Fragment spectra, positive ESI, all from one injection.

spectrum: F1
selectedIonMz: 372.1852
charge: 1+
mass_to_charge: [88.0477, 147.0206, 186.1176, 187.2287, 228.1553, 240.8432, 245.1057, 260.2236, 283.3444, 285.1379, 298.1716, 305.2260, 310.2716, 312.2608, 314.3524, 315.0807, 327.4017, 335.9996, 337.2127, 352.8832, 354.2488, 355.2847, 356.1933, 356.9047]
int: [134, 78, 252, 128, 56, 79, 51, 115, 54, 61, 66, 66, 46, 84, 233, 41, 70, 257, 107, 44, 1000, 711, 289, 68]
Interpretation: Unknown. tR 0.6 min.

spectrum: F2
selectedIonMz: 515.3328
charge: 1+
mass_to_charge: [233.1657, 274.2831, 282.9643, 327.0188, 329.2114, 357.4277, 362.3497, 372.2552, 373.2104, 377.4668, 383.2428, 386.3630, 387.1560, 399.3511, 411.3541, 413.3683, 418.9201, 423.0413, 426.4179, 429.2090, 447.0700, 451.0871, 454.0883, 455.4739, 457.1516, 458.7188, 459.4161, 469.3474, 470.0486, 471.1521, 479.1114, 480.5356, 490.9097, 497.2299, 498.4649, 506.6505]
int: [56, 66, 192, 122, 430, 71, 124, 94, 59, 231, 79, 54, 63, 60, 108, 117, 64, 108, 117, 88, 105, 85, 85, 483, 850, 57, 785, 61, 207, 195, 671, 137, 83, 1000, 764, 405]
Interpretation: Unknown. tR 4.9 min.

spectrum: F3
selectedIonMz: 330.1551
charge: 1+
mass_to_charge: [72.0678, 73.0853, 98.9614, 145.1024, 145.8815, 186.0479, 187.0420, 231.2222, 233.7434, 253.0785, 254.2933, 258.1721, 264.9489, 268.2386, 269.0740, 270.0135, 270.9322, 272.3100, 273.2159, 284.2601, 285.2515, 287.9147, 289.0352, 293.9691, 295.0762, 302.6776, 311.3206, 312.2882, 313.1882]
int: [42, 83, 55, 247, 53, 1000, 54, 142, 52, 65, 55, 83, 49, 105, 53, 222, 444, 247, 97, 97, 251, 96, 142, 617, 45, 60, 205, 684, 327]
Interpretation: Unassigned. tR 0.7 min.

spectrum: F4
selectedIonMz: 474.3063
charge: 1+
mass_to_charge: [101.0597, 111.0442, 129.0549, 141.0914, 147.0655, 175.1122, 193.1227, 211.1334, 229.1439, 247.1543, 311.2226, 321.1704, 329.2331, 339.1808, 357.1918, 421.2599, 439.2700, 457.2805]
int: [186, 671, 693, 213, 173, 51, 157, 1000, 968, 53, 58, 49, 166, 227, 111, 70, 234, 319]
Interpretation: Composition C24H44NO8+; not identified further. Estimated probability 0.97. tR 4.9 min.
Assigned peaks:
- m/z 457.2805 C24H41O8+
- m/z 439.2700 C24H39O7+
- m/z 421.2599 C24H37O6+
- m/z 357.1918 C18H29O7+
- m/z 329.2331 C18H33O5+
- m/z 311.2226 C18H31O4+
- m/z 247.1543 C12H23O5+
- m/z 229.1439 C12H21O4+
- m/z 211.1334 C12H19O3+
- m/z 193.1227 C12H17O2+
- m/z 175.1122 C12H15O+
- m/z 147.0655 C6H11O4+
- m/z 141.0914 C8H13O2+
- m/z 129.0549 C6H9O3+
- m/z 111.0442 C6H7O2+
- m/z 101.0597 C5H9O2+

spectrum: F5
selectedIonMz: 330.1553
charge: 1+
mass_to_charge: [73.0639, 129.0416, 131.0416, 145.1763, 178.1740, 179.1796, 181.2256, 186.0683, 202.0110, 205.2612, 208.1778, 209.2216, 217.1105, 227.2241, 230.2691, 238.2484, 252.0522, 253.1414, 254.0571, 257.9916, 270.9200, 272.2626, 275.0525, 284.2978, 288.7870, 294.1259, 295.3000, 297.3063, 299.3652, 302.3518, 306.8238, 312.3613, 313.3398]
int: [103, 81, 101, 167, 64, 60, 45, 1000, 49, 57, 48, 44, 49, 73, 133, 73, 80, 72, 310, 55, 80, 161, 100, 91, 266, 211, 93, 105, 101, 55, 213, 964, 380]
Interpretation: Unknown. tR 4.8 min.

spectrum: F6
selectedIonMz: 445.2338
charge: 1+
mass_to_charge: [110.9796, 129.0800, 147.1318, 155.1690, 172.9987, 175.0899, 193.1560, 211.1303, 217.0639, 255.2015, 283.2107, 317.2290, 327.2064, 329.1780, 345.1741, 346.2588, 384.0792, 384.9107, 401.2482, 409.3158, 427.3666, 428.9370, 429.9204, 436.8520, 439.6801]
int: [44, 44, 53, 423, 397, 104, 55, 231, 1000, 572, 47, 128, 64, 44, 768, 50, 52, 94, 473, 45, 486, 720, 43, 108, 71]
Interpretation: No confident match or formula. tR 3.6 min.

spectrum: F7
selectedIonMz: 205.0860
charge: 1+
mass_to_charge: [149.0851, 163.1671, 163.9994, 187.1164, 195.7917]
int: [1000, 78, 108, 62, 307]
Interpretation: No annotation. tR 2.2 min.

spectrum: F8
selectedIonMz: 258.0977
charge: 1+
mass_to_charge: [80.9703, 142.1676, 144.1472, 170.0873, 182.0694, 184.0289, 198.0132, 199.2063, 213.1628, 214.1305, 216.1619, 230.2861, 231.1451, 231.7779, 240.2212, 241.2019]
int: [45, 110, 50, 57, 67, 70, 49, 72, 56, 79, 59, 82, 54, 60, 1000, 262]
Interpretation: Not annotated. tR 0.8 min.

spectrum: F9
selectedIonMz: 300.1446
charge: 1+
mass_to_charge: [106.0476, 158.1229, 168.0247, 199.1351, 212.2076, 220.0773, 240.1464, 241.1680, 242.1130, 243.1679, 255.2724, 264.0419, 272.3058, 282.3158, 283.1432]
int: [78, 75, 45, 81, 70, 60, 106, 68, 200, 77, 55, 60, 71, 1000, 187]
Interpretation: No confident match or formula. tR 1.2 min.

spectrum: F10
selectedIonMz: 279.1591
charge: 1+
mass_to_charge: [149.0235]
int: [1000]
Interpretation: Ion C16H23O4+, likely [M+H]+ of C16H22O4; structure open. Likely class: Benzene and substituted derivatives. Estimated probability 0.91. tR 0.2 min.
Ranked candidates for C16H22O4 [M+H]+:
- Diisobutyl phthalate, CC(C)COC(=O)c1ccccc1C(=O)OCC(C)C (29%)
- Dibutyl phthalate, CCCCOC(=O)c1ccccc1C(=O)OCCCC (8%)
- Octyl hydrogen phthalate, CCCCCCCCOC(=O)c1ccccc1C(=O)O (6%)
- not listed (57%)
Assigned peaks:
- m/z 149.0235 C8H5O3+

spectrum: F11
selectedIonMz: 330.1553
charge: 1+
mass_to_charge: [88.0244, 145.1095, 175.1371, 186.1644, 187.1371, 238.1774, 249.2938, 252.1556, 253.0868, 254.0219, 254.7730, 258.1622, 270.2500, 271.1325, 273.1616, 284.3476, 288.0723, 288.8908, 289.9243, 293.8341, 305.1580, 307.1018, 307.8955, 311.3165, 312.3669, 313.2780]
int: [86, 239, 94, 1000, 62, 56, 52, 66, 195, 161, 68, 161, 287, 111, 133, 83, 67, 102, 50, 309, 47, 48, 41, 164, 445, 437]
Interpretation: Not annotated. tR 4.1 min.

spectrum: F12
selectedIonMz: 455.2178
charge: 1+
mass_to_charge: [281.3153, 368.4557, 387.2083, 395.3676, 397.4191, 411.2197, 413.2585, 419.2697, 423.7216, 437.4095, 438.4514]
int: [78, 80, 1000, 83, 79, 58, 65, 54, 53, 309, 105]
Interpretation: Not annotated. tR 3.8 min.

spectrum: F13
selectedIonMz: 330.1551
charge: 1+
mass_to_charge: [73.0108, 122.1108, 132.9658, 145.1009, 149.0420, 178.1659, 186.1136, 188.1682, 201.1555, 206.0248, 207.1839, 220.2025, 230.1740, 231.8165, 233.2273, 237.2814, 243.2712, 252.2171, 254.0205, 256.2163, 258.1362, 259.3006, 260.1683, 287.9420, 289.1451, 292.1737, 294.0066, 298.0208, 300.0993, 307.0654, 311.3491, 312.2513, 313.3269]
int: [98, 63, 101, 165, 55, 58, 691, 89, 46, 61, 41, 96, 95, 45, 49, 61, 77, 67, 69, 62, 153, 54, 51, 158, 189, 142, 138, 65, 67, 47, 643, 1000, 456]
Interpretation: Not annotated. tR 4.6 min.

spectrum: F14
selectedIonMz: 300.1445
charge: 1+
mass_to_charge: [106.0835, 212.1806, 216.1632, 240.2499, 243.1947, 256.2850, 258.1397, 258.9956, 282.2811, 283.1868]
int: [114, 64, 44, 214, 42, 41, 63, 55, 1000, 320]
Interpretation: No annotation. tR 0.4 min.

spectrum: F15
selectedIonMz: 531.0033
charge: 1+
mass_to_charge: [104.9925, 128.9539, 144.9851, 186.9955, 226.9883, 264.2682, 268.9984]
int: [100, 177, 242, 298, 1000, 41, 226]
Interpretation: No annotation. tR 2.8 min.

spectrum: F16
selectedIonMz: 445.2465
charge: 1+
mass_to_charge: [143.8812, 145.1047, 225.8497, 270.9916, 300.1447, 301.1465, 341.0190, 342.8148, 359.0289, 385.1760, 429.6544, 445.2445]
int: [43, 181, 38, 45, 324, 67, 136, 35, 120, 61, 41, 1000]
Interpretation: No annotation. tR 4.7 min.

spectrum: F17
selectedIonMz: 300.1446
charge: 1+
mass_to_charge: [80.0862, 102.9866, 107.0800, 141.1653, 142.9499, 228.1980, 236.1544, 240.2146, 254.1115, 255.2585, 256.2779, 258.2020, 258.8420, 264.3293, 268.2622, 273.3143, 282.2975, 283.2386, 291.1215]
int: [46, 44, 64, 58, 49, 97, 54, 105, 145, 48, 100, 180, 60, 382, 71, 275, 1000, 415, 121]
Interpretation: Unknown. tR 1.8 min.

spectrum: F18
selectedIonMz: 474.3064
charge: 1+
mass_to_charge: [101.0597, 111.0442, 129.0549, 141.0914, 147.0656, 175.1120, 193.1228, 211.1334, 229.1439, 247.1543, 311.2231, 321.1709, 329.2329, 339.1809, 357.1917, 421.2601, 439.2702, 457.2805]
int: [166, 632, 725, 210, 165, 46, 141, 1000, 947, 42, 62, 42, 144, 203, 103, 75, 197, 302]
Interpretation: Composition C24H44NO8+; not identified further. Estimated probability 0.97. tR 5.1 min.
Assigned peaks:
- m/z 457.2805 C24H41O8+
- m/z 439.2702 C24H39O7+
- m/z 421.2601 C24H37O6+
- m/z 357.1917 C18H29O7+
- m/z 329.2329 C18H33O5+
- m/z 311.2231 C18H31O4+
- m/z 247.1543 C12H23O5+
- m/z 229.1439 C12H21O4+
- m/z 211.1334 C12H19O3+
- m/z 193.1228 C12H17O2+
- m/z 175.1120 C12H15O+
- m/z 147.0656 C6H11O4+
- m/z 141.0914 C8H13O2+
- m/z 129.0549 C6H9O3+
- m/z 111.0442 C6H7O2+
- m/z 101.0597 C5H9O2+

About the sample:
Organism: Homo sapiens
Acquired on: LTQ Orbitrap Velos
Study design: Lipidomics of human cell lines to see how Zika virus infection changes host lipids, especially sphingolipids. Huh7 cells were mock or Zika infected for 24 and 48 h, HEK293T cells expressed ZIKV NS4B versus empty vector, and Huh7 cells were treated with sphingolipid synthesis inhibitors versus vehicle.
Sample metadata: strain: Huh7 cell line; material: cultured cells (lipid extract); method: positive ion mode lipidomics, LC-MS/MS; dose: 30 uM; time: 72 h
Dataset: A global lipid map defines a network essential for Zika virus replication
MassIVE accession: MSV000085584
